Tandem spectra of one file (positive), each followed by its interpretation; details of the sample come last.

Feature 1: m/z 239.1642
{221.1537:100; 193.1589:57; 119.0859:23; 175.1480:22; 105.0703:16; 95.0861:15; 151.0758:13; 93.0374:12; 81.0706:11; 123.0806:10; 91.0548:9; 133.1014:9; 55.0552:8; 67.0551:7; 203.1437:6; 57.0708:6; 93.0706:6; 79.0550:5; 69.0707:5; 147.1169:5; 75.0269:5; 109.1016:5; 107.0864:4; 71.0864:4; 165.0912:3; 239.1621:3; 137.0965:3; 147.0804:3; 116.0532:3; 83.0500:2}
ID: Level 2: 3,4-Dimethyl-5-pentyl-2-furanpropanoic acid | C14H22O3 | [M+H]+ | CCCCCc1oc(CCC(=O)O)c(C)c1C. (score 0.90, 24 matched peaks). Observed at 7.4 min.
Fragment ions: 57.0708 C4H9+ from *CCCC; 67.0551 C5H7+; 69.0707 C5H9+; 71.0864 C5H11+ from *CCCCC; 79.0550 C6H7+; 81.0706 C6H9+; 91.0548 C7H7+; 93.0706 C7H9+; 95.0861 C7H11+; 105.0703 C8H9+; 107.0864 C8H11+; 109.1016 C8H13+; 119.0859 C9H11+; 123.0806 C8H11O+; 133.1014 C10H13+; 137.0965 C9H13O+; 147.1169 C11H15+; 151.0758 C9H11O2+; 165.0912 C10H13O2+; 175.1480 C13H19+; 193.1589 C13H21O+; 203.1437 C14H19O+; 221.1537 C14H21O2+

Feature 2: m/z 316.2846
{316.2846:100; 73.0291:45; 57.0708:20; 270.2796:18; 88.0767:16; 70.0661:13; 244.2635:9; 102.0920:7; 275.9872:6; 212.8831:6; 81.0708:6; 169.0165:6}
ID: Ion formula C18H38NO3+; adduct and structure open. Observed at 7.7 min.
Fragment ions: 57.0708 C4H9+; 70.0661 C4H8N+; 73.0291 C3H5O2+; 81.0708 C6H9+; 88.0767 C4H10NO+; 102.0920 C5H12NO+; 244.2635 C15H34NO+; 270.2796 C17H36NO+; 316.2846 precursor

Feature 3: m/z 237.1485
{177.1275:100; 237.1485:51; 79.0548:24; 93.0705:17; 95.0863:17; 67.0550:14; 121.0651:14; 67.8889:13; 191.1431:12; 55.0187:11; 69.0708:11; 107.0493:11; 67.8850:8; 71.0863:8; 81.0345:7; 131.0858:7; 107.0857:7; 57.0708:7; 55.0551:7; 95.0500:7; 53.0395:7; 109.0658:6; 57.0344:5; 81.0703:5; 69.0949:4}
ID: Ion formula C14H21O3+; adduct and structure open. Observed at 7.7 min.
Fragment ions: 53.0395 C4H5+; 55.0187 C3H3O+; 55.0551 C4H7+; 57.0344 C3H5O+; 57.0708 C4H9+; 67.0550 C5H7+; 69.0708 C5H9+; 71.0863 C5H11+; 79.0548 C6H7+; 81.0345 C5H5O+; 81.0703 C6H9+; 93.0705 C7H9+; 95.0500 C6H7O+; 95.0863 C7H11+; 107.0493 C7H7O+; 107.0857 C8H11+; 109.0658 C7H9O+; 121.0651 C8H9O+; 131.0858 C10H11+; 177.1275 C12H17O+; 191.1431 C13H19O+; 237.1485 precursor

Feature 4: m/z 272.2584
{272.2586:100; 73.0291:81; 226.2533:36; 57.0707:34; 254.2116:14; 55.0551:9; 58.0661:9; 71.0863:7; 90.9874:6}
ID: Ion formula C16H34NO2+; adduct and structure open. Observed at 7.7 min.
Fragment ions: 55.0551 C4H7+; 57.0707 C4H9+; 58.0661 C3H8N+; 71.0863 C5H11+; 73.0291 C3H5O2+; 226.2533 C15H32N+; 272.2586 precursor

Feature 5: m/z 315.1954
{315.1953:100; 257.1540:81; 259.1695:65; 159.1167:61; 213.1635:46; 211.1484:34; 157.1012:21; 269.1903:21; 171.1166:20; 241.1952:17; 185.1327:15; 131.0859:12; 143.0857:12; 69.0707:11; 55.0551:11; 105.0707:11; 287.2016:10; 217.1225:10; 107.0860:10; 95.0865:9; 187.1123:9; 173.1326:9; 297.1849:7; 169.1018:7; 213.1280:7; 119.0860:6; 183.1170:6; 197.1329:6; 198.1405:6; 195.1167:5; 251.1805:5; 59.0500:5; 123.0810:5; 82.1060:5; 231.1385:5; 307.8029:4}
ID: Ion formula C20H27O3+; adduct and structure open. Observed at 7.8 min.
Fragment ions: 55.0551 C4H7+; 59.0500 C3H7O+; 69.0707 C5H9+; 95.0865 C7H11+; 105.0707 C8H9+; 107.0860 C8H11+; 119.0860 C9H11+; 123.0810 C8H11O+; 131.0859 C10H11+; 143.0857 C11H11+; 157.1012 C12H13+; 159.1167 C12H15+; 169.1018 C13H13+; 171.1166 C13H15+; 173.1326 C13H17+; 183.1170 C14H15+; 185.1327 C14H17+; 187.1123 C13H15O+; 195.1167 C15H15+; 197.1329 C15H17+; 211.1484 C16H19+; 213.1280 C15H17O+; 217.1225 C14H17O2+; 231.1385 C15H19O2+; 241.1952 C18H25+; 251.1805 C19H23+; 257.1540 C17H21O2+; 259.1695 C17H23O2+; 269.1903 C19H25O+; 287.2016 C19H27O2+; 297.1849 C20H25O2+; 315.1953 precursor

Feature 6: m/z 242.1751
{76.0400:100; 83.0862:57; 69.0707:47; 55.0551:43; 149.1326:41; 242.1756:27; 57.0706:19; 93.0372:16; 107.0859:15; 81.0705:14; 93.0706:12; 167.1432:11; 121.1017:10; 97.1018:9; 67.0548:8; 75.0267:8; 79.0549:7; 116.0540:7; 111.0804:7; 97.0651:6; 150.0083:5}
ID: Ion formula C13H24NO3+; adduct and structure open. Observed at 7.8 min.
Fragment ions: 55.0551 C4H7+; 57.0706 C4H9+; 67.0548 C5H7+; 69.0707 C5H9+; 76.0400 C2H6NO2+; 79.0549 C6H7+; 81.0705 C6H9+; 83.0862 C6H11+; 93.0706 C7H9+; 97.0651 C6H9O+; 97.1018 C7H13+; 107.0859 C8H11+; 111.0804 C7H11O+; 121.1017 C9H13+; 149.1326 C11H17+; 167.1432 C11H19O+; 242.1756 precursor

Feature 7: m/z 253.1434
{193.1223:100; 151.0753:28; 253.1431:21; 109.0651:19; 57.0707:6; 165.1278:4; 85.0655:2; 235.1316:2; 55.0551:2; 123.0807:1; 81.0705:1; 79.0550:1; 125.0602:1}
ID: Likely formula C14H20O4 ([M+H]+, ion C14H21O4+). Observed at 7.9 min.
Fragment ions: 57.0707 C4H9+; 109.0651 C7H9O+; 151.0753 C9H11O2+; 193.1223 C12H17O2+; 253.1431 precursor

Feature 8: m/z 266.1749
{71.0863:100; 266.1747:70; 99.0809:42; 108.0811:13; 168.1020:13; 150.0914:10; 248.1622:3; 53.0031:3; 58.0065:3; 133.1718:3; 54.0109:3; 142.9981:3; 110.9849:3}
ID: Ion formula C15H24NO3+; adduct and structure open. Observed at 8.1 min.
Fragment ions: 71.0863 C5H11+; 99.0809 C6H11O+; 108.0811 C7H10N+; 150.0914 C9H12NO+; 168.1020 C9H14NO2+; 266.1747 precursor

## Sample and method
Sample origin: Mus musculus domesticus
Mass spectrometer: Q Exactive
This injection: material: serum
Study: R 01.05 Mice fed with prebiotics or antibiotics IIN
Tags: Mice serum, antibiotics, prebiotics
Accession: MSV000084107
